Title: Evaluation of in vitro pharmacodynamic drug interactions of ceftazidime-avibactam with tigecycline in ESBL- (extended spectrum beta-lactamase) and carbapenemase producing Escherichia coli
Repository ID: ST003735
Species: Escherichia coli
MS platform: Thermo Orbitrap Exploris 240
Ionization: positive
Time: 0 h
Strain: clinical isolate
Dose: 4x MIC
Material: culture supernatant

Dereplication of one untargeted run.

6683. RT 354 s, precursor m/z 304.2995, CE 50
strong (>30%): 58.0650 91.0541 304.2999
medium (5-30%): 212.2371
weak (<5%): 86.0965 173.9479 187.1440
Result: Benzododecinium, CCCCCCCCCCCC[N+](C)(C)Cc1ccccc1 or a close isomer (C21H38N, [M]+). Likely class: Benzene and substituted derivatives. Confidence 0.97.
Peak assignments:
58.0650 C3H8N+
91.0541 C7H7+
212.2371 C14H30N+
304.2999 precursor
Possible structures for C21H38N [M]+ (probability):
Benzododecinium, CCCCCCCCCCCC[N+](C)(C)Cc1ccccc1 0.97
other 0.03

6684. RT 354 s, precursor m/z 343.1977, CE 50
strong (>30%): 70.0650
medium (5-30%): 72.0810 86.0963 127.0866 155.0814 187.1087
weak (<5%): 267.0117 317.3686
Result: Ion C15H27N4O5+, likely [M+H]+ of C15H26N4O5; structure open. Confidence 0.95.
Peak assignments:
70.0650 C4H8N+
72.0810 C4H10N+
86.0963 C5H12N+
127.0866 C6H11N2O+
155.0814 C7H11N2O2+

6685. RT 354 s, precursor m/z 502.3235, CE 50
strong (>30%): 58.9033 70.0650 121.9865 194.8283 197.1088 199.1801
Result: No confident match or formula.

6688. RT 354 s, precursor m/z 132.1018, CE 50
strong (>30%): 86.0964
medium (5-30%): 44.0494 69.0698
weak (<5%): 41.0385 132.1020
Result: Tentative: Leucine (C6H13NO2, [M+H]+), CC(C)CC(N)C(=O)O, or a close isomer. The isomer Norleucine (CCCCC(N)C(=O)O) fits about as well.
Peak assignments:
41.0385 C3H5+
44.0494 C2H6N+
69.0698 C5H9+
86.0964 C5H12N+
132.1020 precursor

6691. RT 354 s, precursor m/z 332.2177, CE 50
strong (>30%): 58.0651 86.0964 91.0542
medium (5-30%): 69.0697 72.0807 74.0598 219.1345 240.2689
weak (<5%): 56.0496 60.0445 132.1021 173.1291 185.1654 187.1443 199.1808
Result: Ion C15H30N3O5+, likely [M+H]+ of C15H29N3O5; structure open. Confidence 0.99.
Peak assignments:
58.0651 C3H8N+
60.0445 C2H6NO+
69.0697 C5H9+
72.0807 C4H10N+
74.0598 C3H8NO+
86.0964 C5H12N+
91.0542 C7H7+
173.1291 C8H17N2O2+
219.1345 C9H19N2O4+
Possible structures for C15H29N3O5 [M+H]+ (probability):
Ile-Thr-Val, CCC(C)C(N)C(=O)NC(C(=O)NC(C(=O)O)C(C)C)C(C)O 0.50
Leu-Thr-Val, CC(C)CC(N)C(=O)NC(C(=O)NC(C(=O)O)C(C)C)C(C)O 0.08
other 0.42

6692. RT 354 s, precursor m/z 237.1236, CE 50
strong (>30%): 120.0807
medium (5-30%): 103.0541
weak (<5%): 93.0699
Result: Ion C12H17N2O3+, likely [M+H]+ of C12H16N2O3; structure open. Confidence 0.98.
Peak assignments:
103.0541 C8H7+
120.0807 C8H10N+
Possible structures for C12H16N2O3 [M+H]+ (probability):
2-(ethylcarbamoylamino)-3-phenylpropanoic acid, CCNC(=O)NC(Cc1ccccc1)C(=O)O 0.14
Ala-phe, CC(N)C(=O)NC(Cc1ccccc1)C(=O)O 0.11
beta-Ala-Phe, NCCC(=O)NC(Cc1ccccc1)C(=O)O 0.05
other 0.70

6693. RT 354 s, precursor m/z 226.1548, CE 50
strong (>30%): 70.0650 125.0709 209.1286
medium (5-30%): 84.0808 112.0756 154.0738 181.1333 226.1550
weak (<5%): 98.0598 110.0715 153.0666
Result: Ion C11H20N3O2+, likely [M+H]+ of C11H19N3O2; structure open. Likely class: Carboxylic acids and derivatives. Confidence 0.83.
Peak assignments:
70.0650 C4H8N+
84.0808 C5H10N+
98.0598 C5H8NO+
112.0756 C6H10NO+
125.0709 C6H9N2O+
154.0738 C7H10N2O2+•
181.1333 C10H17N2O+
209.1286 C11H17N2O2+
226.1550 precursor
Possible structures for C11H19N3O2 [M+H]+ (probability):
NCCCCC1NC(=O)C2CCCN2C1=O 0.30
other 0.70

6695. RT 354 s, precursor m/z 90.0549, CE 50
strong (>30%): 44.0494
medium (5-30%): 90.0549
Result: Ion formula C3H8NO2+; adduct and structure open. May be an in-source fragment. Confidence 1.00.
Peak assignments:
44.0494 C2H6N+
90.0549 precursor

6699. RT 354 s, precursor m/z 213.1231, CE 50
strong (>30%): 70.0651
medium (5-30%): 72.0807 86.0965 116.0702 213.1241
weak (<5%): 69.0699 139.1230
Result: Ion formula C10H17N2O3+; adduct and structure open. Confidence 1.00.
Peak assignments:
70.0651 C4H8N+
72.0807 C4H10N+
86.0965 C5H12N+
116.0702 C5H10NO2+
139.1230 C8H15N2+
213.1241 precursor

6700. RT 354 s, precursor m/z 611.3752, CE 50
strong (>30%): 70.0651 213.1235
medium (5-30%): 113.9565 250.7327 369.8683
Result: No annotation.

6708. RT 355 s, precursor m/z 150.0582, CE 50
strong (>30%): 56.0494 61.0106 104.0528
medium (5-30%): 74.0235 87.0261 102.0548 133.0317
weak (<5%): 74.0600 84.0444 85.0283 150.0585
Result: C5H11NO2S, seen as [M+H]+. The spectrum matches Methionine, CSCCC(N)C(=O)O (MSI level 2).
Peak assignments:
56.0494 C3H6N+
61.0106 C2H5S+
74.0235 C2H4NO2+
74.0600 C3H8NO+
84.0444 C4H6NO+
85.0283 C4H5O2+
87.0261 C4H7S+
102.0548 C4H8NO2+
104.0528 C4H10NS+
133.0317 C5H9O2S+
150.0585 precursor

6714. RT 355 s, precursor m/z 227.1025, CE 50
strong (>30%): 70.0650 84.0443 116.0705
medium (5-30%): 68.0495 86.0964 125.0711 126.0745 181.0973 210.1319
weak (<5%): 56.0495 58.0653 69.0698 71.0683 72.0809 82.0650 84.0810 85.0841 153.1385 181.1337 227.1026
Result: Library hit: PyroGlu-Pro; C10H14N2O4; [M+H]+; O=C1CCC(C(=O)N2CCCC2C(=O)O)N1. Compound class: Organic acids and derivatives > Carboxylic acids and derivatives.
Peak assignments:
56.0495 C3H6N+
70.0650 C4H8N+ pyrrolinium (proline/pyrrolidine immonium)
84.0443 C4H6NO+ from *C1CCC(=O)N1
84.0810 C5H10N+
116.0705 C5H10NO2+
125.0711 C6H9N2O+
181.0973 C9H13N2O2+
227.1026 precursor

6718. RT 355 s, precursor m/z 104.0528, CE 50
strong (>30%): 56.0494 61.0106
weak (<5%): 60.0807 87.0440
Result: Ion formula C4H10NS+; adduct and structure open. May be an in-source fragment. Confidence 1.00.
Peak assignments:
56.0494 C3H6N+
61.0106 C2H5S+

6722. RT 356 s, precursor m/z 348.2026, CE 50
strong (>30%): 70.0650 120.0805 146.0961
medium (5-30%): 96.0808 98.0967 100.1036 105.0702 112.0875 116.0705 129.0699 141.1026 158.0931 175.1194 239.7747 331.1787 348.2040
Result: Ion formula C17H26N5O3+; adduct and structure open. Likely class: Carboxylic acids and derivatives. Confidence 0.99.
Peak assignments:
70.0650 C4H8N+
96.0808 C6H10N+
98.0967 C6H12N+
105.0702 C8H9+
112.0875 C5H10N3+
116.0705 C5H10NO2+
120.0805 C8H10N+
129.0699 C10H9+
141.1026 C7H13N2O+
146.0961 C10H12N+
158.0931 C6H12N3O2+
175.1194 C6H15N4O2+
348.2040 precursor

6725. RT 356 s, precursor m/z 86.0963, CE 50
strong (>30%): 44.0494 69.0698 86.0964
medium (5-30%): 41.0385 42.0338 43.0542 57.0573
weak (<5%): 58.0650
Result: Ion formula C5H12N+; adduct and structure open. May be an in-source fragment. Confidence 1.00.
Peak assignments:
41.0385 C3H5+
42.0338 C2H4N+
43.0542 C3H7+
44.0494 C2H6N+
69.0698 C5H9+
86.0964 precursor

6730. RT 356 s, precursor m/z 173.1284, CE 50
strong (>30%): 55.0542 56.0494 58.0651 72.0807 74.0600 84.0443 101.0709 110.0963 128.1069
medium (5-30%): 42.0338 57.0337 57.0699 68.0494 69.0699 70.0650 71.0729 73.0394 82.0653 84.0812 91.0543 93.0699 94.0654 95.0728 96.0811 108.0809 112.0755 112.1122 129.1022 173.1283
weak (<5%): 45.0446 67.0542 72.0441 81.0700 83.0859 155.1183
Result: Ion formula C8H17N2O2+; adduct and structure open. Confidence 0.99.
Peak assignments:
42.0338 C2H4N+
55.0542 C4H7+
56.0494 C3H6N+
57.0337 C3H5O+
57.0699 C4H9+
58.0651 C3H8N+
67.0542 C5H7+
68.0494 C4H6N+
69.0699 C5H9+
70.0650 C4H8N+
72.0441 C3H6NO+
72.0807 C4H10N+
73.0394 C2H5N2O+
74.0600 C3H8NO+
81.0700 C6H9+
82.0653 C5H8N+
83.0859 C6H11+
84.0443 C4H6NO+
84.0812 C5H10N+
91.0543 C7H7+
93.0699 C7H9+
94.0654 C6H8N+
96.0811 C6H10N+
101.0709 C4H9N2O+
108.0809 C7H10N+
110.0963 C7H12N+
112.0755 C6H10NO+
112.1122 C7H14N+
128.1069 C7H14NO+
129.1022 C6H13N2O+
155.1183 C8H15N2O+
173.1283 precursor

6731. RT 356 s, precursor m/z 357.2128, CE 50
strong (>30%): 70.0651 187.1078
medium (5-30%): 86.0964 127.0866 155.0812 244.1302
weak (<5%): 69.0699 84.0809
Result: Ion C16H29N4O5+, likely [M+H]+ of C16H28N4O5; structure open. Likely class: Polypeptides. Confidence 1.00.
Peak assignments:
70.0651 C4H8N+
86.0964 C5H12N+
127.0866 C6H11N2O+
155.0812 C7H11N2O2+
187.1078 C8H15N2O3+
Possible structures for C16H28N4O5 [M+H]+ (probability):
CCC(C)C(N)C(=O)NCC(=O)N1CCCC1C(=O)NC(C)C(=O)O (in silico) 0.20
other 0.80

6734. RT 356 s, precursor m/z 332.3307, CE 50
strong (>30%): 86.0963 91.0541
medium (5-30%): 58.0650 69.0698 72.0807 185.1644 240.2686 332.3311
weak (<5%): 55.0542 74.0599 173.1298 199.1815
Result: Ion C23H42N+, likely [M]+ of C23H42N; structure open. Confidence 0.98.
Peak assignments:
58.0650 C3H8N+
69.0698 C5H9+
72.0807 C4H10N+
86.0963 C5H12N+
91.0541 C7H7+
240.2686 C16H34N+
332.3311 precursor
Possible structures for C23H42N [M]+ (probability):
benzyl-dodecyl-diethylazanium, CCCCCCCCCCCC[N+](CC)(CC)Cc1ccccc1 0.17
Benzyl-dimethyl-tetradecylammonium, CCCCCCCCCCCCCC[N+](C)(C)Cc1ccccc1 0.07
other 0.76
